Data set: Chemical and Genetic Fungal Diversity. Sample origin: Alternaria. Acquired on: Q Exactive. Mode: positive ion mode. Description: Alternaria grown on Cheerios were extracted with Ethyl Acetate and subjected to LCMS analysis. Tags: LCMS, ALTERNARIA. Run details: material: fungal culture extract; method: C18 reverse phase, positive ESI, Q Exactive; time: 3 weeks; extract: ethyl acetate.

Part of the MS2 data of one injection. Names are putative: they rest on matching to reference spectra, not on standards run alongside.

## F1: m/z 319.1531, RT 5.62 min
[79.0541 18 <C6H7+>, 93.0697 9 <C7H9+>, 95.0490 9 <C6H7O+>, 135.1167 10 <C10H15+>, 153.0180 15 <C7H5O4+>, 171.0285 22 <C7H7O5+>, 177.0908 10 <C11H13O2+>, 179.0336 73 <C9H7O4+>, 197.0442 91 <C9H9O5+>, 201.1274 10 <C14H17O+>, 219.0646 12 <C12H11O4+>, 229.0859 9 <C14H13O3+ (C4H10O2 lost)>, 229.1582 16 <C16H21O+ (C2H2O4 lost)>, 245.0804 25 <C14H13O4+ (C4H10O lost)>, 246.0882 123 <C14H14O4+•>, 247.0926 13, 257.1532 82 <C17H21O2+ (CH2O3 lost)>, 264.0989 13, 283.1327 13 <C18H19O3+ (2 H2O lost)>, 301.1427 219 <C18H21O4+ (H2O lost)>, 302.1461 26, 319.1532 999 <C18H23O5+ precursor>]
ID: C18H23O5+; most likely C18H22O5 as [M+H]+. No structure assigned.

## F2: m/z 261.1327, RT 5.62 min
[61.0286 59 <C2H5O2+>, 69.0335 134 <C4H5O+>, 71.0855 573 <C5H11+>, 72.0888 13, 81.0334 20, 85.0283 101 <C4H5O2+>, 97.0283 47 <C5H5O2+>, 99.0440 22, 99.0803 999 <C6H11O+>, 100.0836 33, 109.0283 31, 117.0908 11, 127.0388 191 <C6H7O3+>, 145.0495 38, 175.1480 14, 183.1014 27, 243.1218 28, 261.1314 57 <C12H21O6+ precursor>]
ID: Ion formula C12H21O6+; adduct and structure open.

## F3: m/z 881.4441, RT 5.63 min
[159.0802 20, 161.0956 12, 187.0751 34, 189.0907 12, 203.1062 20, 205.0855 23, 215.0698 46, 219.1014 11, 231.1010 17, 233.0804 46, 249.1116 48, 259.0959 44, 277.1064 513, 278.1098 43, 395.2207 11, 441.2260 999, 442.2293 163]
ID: No confident match or formula.

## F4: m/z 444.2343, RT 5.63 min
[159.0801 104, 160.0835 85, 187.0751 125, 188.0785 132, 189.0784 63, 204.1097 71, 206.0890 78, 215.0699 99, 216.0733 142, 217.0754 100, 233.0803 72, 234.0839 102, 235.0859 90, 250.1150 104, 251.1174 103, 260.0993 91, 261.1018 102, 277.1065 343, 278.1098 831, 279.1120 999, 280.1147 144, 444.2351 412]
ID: Unassigned.

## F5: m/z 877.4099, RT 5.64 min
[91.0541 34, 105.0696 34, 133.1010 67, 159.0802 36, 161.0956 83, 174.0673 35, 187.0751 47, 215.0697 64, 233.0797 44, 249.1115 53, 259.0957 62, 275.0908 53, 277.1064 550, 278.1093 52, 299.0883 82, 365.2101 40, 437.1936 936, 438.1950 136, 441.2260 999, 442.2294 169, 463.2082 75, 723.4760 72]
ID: Not annotated.

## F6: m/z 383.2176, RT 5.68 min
[69.0699 18, 81.0698 15, 93.0696 16, 95.0853 15, 107.0852 12, 109.1012 14, 121.1009 34 <C9H13+>, 123.1168 12, 137.0958 11, 147.1156 11, 163.1112 15, 177.0519 289 <C8H10NaO3+>, 178.0548 12, 229.1559 586 <C14H22NaO+>, 230.1593 50, 270.1825 15, 274.0822 13, 341.1360 52, 342.1386 28, 351.1550 19, 365.2084 11, 383.2189 999 <C22H32NaO4+ precursor>]
ID: C22H32NaO4+; most likely C22H32O4 as [M+Na]+. No structure assigned. Likely class: Prenol lipids.

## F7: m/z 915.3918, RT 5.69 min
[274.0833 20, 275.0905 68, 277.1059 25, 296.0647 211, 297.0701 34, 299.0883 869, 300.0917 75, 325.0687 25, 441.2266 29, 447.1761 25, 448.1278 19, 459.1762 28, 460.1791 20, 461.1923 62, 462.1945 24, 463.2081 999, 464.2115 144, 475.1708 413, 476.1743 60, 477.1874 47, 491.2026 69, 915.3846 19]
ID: Unknown.

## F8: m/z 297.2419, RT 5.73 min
[67.0542 287 <C5H7+>, 71.0855 546 <C5H11+>, 81.0698 478 <C6H9+>, 83.0854 138 <C6H11+>, 85.1010 357 <C6H13+>, 95.0853 453 <C7H11+>, 99.0803 653 <C6H11O+>, 107.0854 182 <C8H11+>, 109.1010 206 <C8H13+>, 113.0959 486 <C7H13O+>, 121.1009 177 <C9H13+>, 133.0646 254 <C9H9O+>, 133.1009 184 <C10H13+>, 135.0801 141 <C9H11O+>, 135.1165 141 <C10H15+>, 147.1165 290 <C11H15+>, 149.1322 150 <C11H17+>, 163.1477 145 <C12H19+>, 165.1272 135 <C11H17O+>, 243.2102 157 <C18H27+ (3 H2O lost)>, 261.2209 215 <C18H29O+ (2 H2O lost)>, 279.2313 999 <C18H31O2+ (H2O lost)>]
ID: Ion formula C18H33O3+; adduct and structure open.

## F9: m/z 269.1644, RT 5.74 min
[107.0854 6, 135.0802 16, 148.0753 593 <C9H10NO+ (*C(=O)c1ccc(N(C)C)cc1)>, 149.0788 26, 169.0510 17, 210.0910 16 <C14H12NO+ (C3H9N lost)>, 224.1061 9 <C15H14NO+ (C2H7N lost)>, 237.1383 8, 253.1328 11 <C16H17N2O+ (CH4 lost)>, 254.1409 138 <C16H18N2O+•>, 255.1443 11, 269.1643 999 <C17H21N2O+ precursor>]
ID: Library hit: Michler`s ketone; C17H20N2O; [M+H]+; c1cc(N(C)C)ccc1C(=O)c1ccc(N(C)C)cc1. Compound class: Benzene and substituted derivatives.

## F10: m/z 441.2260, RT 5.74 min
[67.0542 20, 69.0699 20, 81.0698 21, 105.0696 21, 109.1010 31, 145.0646 26, 147.1164 21, 159.0801 83 <C11H11O+>, 161.0958 38 <C11H13O+>, 187.0750 117 <C12H11O2+>, 189.0906 35, 203.1064 62 <C13H15O2+>, 205.0855 78 <C12H13O3+>, 215.0698 138 <C13H11O3+>, 219.1008 28, 231.1011 46 <C14H15O3+>, 233.0803 105 <C13H13O4+>, 249.1116 114 <C14H17O4+>, 259.0961 95 <C15H15O4+>, 277.1064 938 <C15H17O5+>, 278.1099 81, 441.2260 999 <C26H33O6+ precursor>]
ID: Ion formula C26H33O6+; adduct and structure open.

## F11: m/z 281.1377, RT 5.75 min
[55.0545 28, 57.0337 105 <C3H5O+>, 61.0285 77 <C2H5O2+>, 67.0542 23, 69.0334 358 <C4H5O+>, 81.0334 61 <C5H5O+>, 81.0697 27, 83.0490 107 <C5H7O+>, 85.0282 112 <C4H5O2+>, 87.0439 25, 91.0388 90 <C3H7O3+>, 95.0853 30, 99.0438 32, 107.0853 355 <C8H11+>, 111.0438 100 <C6H7O2+>, 113.0959 21, 119.0853 76 <C9H11+>, 129.0543 122 <C6H9O3+>, 135.0801 999 <C9H11O+>, 136.0835 56, 147.0648 88 <C6H11O4+>, 225.1271 35]
ID: Ion formula C15H21O5+; adduct and structure open.
Candidates for C15H22O6 [M+H-H2O]+, with the chance of each: Cc1ccc(C2OC(CO)C(O)C(C(O)CO)O2)cc1C: 0.27 | Cc1ccc(C2OCC(O)C(C(O)C(O)CO)O2)cc1C: 0.09 | Cc1ccc(C2OCC(O)C(C(O)C(O)CO)O2)c(C)c1: 0.07 | none of these: 0.57

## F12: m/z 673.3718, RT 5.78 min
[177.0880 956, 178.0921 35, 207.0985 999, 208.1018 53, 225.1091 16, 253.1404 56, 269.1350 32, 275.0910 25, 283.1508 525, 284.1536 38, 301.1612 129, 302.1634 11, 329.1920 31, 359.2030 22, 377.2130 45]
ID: Unknown.

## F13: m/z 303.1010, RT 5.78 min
[69.0335 30, 71.0855 28, 81.0697 23, 93.0697 25, 99.0804 43, 113.0595 665, 119.0854 39, 131.0490 158 <C9H7O+>, 144.0568 337 <C10H8O+•>, 159.0438 999 <C10H7O2+>, 159.1165 29, 160.0510 117 <C10H8O2+•>, 163.1112 24, 181.0493 42, 211.1473 28, 225.1631 36, 237.1634 30, 248.1039 64, 261.0777 30, 285.0912 132 <C20H13O2+ (H2O lost)>, 285.1847 29, 303.1039 200 <C20H15O3+ precursor>]
ID: Ion formula C20H15O3+; adduct and structure open.

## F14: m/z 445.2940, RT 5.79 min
[69.0699 712 <C5H9+>, 93.0698 179 <C7H9+>, 95.0854 159 <C7H11+>, 107.0490 301 <C7H7O+>, 107.0854 206 <C8H11+>, 119.0853 544 <C9H11+>, 121.0646 235 <C8H9O+>, 121.1010 318 <C9H13+>, 135.0803 173 <C9H11O+>, 145.1009 140 <C11H13+>, 163.1114 705 <C11H15O+>, 180.1015 212, 222.1122 143, 249.0748 135 <C13H13O5+>, 275.0908 269 <C15H15O5+>, 285.1842 169 <C19H25O2+>, 313.2156 195 <C21H29O2+>, 391.2624 148 <C27H35O2+ (3 H2O lost)>, 409.2724 999 <C27H37O3+ (2 H2O lost)>, 410.2762 151, 427.2818 529, 445.2937 895 <C27H41O5+ precursor>]
ID: Ion formula C27H41O5+; adduct and structure open.

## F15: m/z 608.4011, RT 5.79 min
[58.0653 227 <C3H8N+>, 69.0698 101 <C5H9+>, 86.0599 122 <C4H8NO+>, 100.1120 186 <C6H14N+>, 114.0548 556 <C5H8NO2+>, 157.0969 411 <C7H13N2O2+>, 163.1114 62, 175.1073 150 <C7H15N2O3+>, 194.1173 999 <C11H16NO2+>, 212.1277 140 <C11H18NO3+>, 213.1594 192 <C11H21N2O2+>, 271.1649 138 <C13H23N2O4+>, 275.0907 313, 276.0945 63, 283.1670 60, 340.2224 136 <C17H30N3O4+>, 368.2541 144 <C19H34N3O4+>, 453.3062 766 <C23H41N4O5+>, 454.3095 101, 481.3011 734 <C24H41N4O6+>, 482.3047 106, 608.3999 532 <C31H54N5O7+ precursor>]
ID: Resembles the [M+H]+ spectrum of Destruxin B (CCC(C)C1NC(=O)C2CCCN2C(=O)C(CC(C)C)OC(=O)CCNC(=O)C(C)N(C)C(=O)C(C(C)C)N(C)C1=O, m/z 594.3861); the precursor differs by +CH2. (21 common, 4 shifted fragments) Ion C31H54N5O7+, neutral C31H53N5O7. Suggests one more CH2 (methylated form or homolog). The formula is firmer than the structure.

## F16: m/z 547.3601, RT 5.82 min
[195.0992 5, 225.1094 22 <C10H18NaO4+>, 345.2395 20 <C20H34NaO3+>, 363.2502 10 <C20H36NaO4+>, 377.2287 12 <C20H34NaO5+>, 387.2498 12 <C22H36NaO4+>, 405.2588 8, 517.3490 12 <C29H50NaO6+ (CH2O lost)>, 529.3492 247 <C30H50NaO6+ (H2O lost)>, 530.3528 41, 547.3599 999 <C30H52NaO7+ precursor>]
ID: C30H52NaO7+; most likely C30H52O7 as [M+Na]+. No structure assigned. Likely class: Prenol lipids.

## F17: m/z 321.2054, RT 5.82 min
[62.0594 75, 105.0696 69 <C8H9+>, 145.1009 72 <C11H13+>, 149.1322 77 <C11H17+>, 157.1010 66 <C12H13+>, 159.1165 165 <C12H15+>, 161.1321 61 <C12H17+>, 169.1008 188 <C13H13+>, 175.1477 84 <C13H19+>, 183.1165 171, 185.1322 165 <C14H17+>, 197.1323 72, 199.1477 134 <C15H19+>, 201.1634 464 <C15H21+>, 213.1634 164 <C16H21+>, 215.1790 121 <C16H23+>, 225.1634 999 <C17H21+ (C2H8O4 lost)>, 226.1667 104, 243.1739 802 <C17H23O+ (C2H6O3 lost)>, 244.1773 77, 261.1844 369 <C17H25O2+ (C2H4O2 lost)>, 321.2075 237 <C19H29O4+ precursor>]
ID: C19H29O4+; most likely C19H28O4 as [M+H]+. No structure assigned.
Candidates for C19H28O4 [M+H]+, with the chance of each: Monacolin J, CC1C=C2C=CC(C)C(CCC3CC(O)CC(=O)O3)C2C(O)C1: 0.42 | CC(=O)OC1CCC2C3CCC4OC(=O)CC4(C)C3CCC12C: 0.15 | CC(=O)OC1CCC2C3CCC4OC(=O)CCC4C3CCC12C: 0.03 | CC(=O)OC1CC(C)(C)C(=C=CC(C)=CC=CCO)C(C)(O)C1: 0.03 | none of these: 0.37

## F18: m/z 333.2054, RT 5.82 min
[95.0854 140 <C7H11+>, 145.1010 170 <C11H13+>, 159.1166 132 <C12H15+>, 171.1165 151 <C13H15+>, 175.1118 187 <C12H15O+>, 189.1270 240 <C13H17O+>, 195.1167 194, 197.1324 180 <C15H17+>, 209.1323 183, 249.1634 232 <C19H21+ (CH8O4 lost)>, 251.1790 395 <C19H23+ (CH6O4 lost)>, 261.1635 180 <C20H21+ (H8O4 lost)>, 267.1741 160 <C19H23O+ (CH6O3 lost)>, 269.1895 178 <C19H25O+ (CH2O2 + H2O lost)>, 270.0423 122, 279.1740 404 <C20H23O+ (3 H2O lost)>, 285.1842 133 <C19H25O2+ (CH4O2 lost)>, 288.0515 140, 293.0577 215, 297.1844 999 <C20H25O2+ (2 H2O lost)>, 315.1947 455 <C20H27O3+ (H2O lost)>, 333.2028 447 <C20H29O4+ precursor>]
ID: Ion formula C20H29O4+; adduct and structure open.

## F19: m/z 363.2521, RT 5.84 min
[81.0698 381 <C6H9+>, 85.0647 148 <C5H9O+>, 95.0490 394 <C6H7O+>, 95.0854 298 <C7H11+>, 99.0803 131 <C6H11O+>, 107.0854 175 <C8H11+>, 109.1011 284 <C8H13+>, 119.0853 155 <C9H11+>, 121.1011 204 <C9H13+>, 123.0438 640 <C7H7O2+>, 125.0595 123 <C7H9O2+>, 155.0700 304 <C8H11O3+>, 185.0959 135 <C13H13O+>, 203.1063 174 <C13H15O2+>, 209.1895 240 <C14H25O+>, 235.1318 289 <C14H19O3+>, 295.2049 121 <C21H27O+ (CH8O3 lost)>, 313.2156 250 <C21H29O2+ (CH6O2 lost)>, 319.1681 135, 331.2261 168 <C21H31O3+ (CH4O lost)>, 345.2417 230 <C22H33O3+ (H2O lost)>, 363.2530 999 <C22H35O4+ precursor>]
ID: Ion formula C22H35O4+; adduct and structure open. Likely class: Prenol lipids.

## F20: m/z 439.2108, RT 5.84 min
[69.0699 306 <C5H9+>, 93.0698 62 <C7H9+>, 107.0490 138 <C7H7O+>, 107.0853 37 <C8H11+>, 121.0645 61 <C8H9O+>, 121.1010 94 <C9H13+>, 145.0646 52 <C10H9O+>, 145.1010 31 <C11H13+>, 163.1115 146 <C11H15O+>, 173.0594 99 <C11H9O2+>, 174.0672 162 <C11H10O2+•>, 187.0751 44 <C12H11O2+>, 203.1063 48 <C13H15O2+>, 215.0697 33 <C13H11O3+>, 231.1009 44 <C14H15O3+>, 259.0953 36 <C15H15O4+>, 275.0902 35 <C15H15O5+>, 351.1945 67 <C23H27O3+ (C3H4O3 lost)>, 367.2260 150 <C24H31O3+ (C2O3 lost)>, 395.1833 36 <C24H27O5+ (C2H4O lost)>, 421.0597 40, 439.2101 999 <C26H31O6+ precursor>]
ID: Ion formula C26H31O6+; adduct and structure open.

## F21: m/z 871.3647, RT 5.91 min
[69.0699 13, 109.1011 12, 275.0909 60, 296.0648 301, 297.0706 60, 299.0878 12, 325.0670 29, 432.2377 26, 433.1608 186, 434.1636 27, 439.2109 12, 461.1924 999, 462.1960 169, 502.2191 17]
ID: No confident match or formula.

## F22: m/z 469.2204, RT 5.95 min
[69.0334 111 <C4H5O+>, 69.0699 999 <C5H9+>, 93.0698 338 <C7H9+>, 107.0490 416 <C7H7O+>, 107.0854 175 <C8H11+>, 121.0646 205 <C8H9O+>, 121.1010 510 <C9H13+>, 135.1167 124 <C10H15+>, 145.1010 371 <C11H13+>, 163.1115 691 <C11H15O+>, 203.1067 122 <C13H15O2+>, 231.0647 143 <C13H11O4+>, 275.0910 217 <C15H15O5+>, 303.0863 103 <C16H15O6+>, 305.0652 112 <C15H13O7+>, 305.1528 127 <C21H21O2+>, 393.2070 357, 419.1851 139 <C26H27O5+ (CH6O2 lost)>, 433.1999 112 <C27H29O5+ (2 H2O lost)>, 437.1954 109 <C26H29O6+ (CH4O lost)>, 451.2114 147 <C27H31O6+ (H2O lost)>, 469.2215 774 <C27H33O7+ precursor>]
ID: Best ion formula, uncertain: C27H33O7+. Another ion of the same compound would help confirm this.

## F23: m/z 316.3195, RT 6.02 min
[57.0701 66 <C4H9+>, 70.0651 29, 71.0854 53 <C5H11+>, 85.1010 36 <C6H13+>, 88.0755 94, 102.0911 10, 106.0861 244, 298.3090 6, 316.3201 999 <C19H42NO2+ precursor>]
ID: Ion formula C19H42NO2+; adduct and structure open.

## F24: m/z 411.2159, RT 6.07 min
[67.0542 139 <C5H7+>, 69.0698 197 <C5H9+>, 93.0697 52 <C7H9+>, 107.0489 89 <C7H7O+>, 109.1010 355 <C8H13+>, 121.1009 82 <C9H13+>, 137.0958 67 <C9H13O+>, 159.1165 199 <C12H15+>, 161.0592 52 <C10H9O2+>, 163.1113 154 <C11H15O+>, 177.0905 82 <C11H13O2+>, 177.1270 53 <C12H17O+>, 205.0855 777 <C12H13O3+>, 206.0890 67, 233.0802 246 <C13H13O4+>, 247.0958 129 <C14H15O4+>, 275.0909 170 <C15H15O5+>, 351.1945 52 <C23H27O3+ (C2H4O2 lost)>, 367.2259 85 <C24H31O3+ (CO2 lost)>, 369.2050 999 <C23H29O4+ (C2H2O lost)>, 370.2083 168, 411.2178 93 <C25H31O5+ precursor>]
ID: Ion formula C25H31O5+; adduct and structure open.

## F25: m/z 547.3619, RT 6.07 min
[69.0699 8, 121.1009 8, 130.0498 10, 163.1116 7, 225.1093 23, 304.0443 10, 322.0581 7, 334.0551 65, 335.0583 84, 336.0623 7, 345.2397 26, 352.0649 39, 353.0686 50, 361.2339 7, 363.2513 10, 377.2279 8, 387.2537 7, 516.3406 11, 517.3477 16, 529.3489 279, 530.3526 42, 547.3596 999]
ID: No confident match or formula.
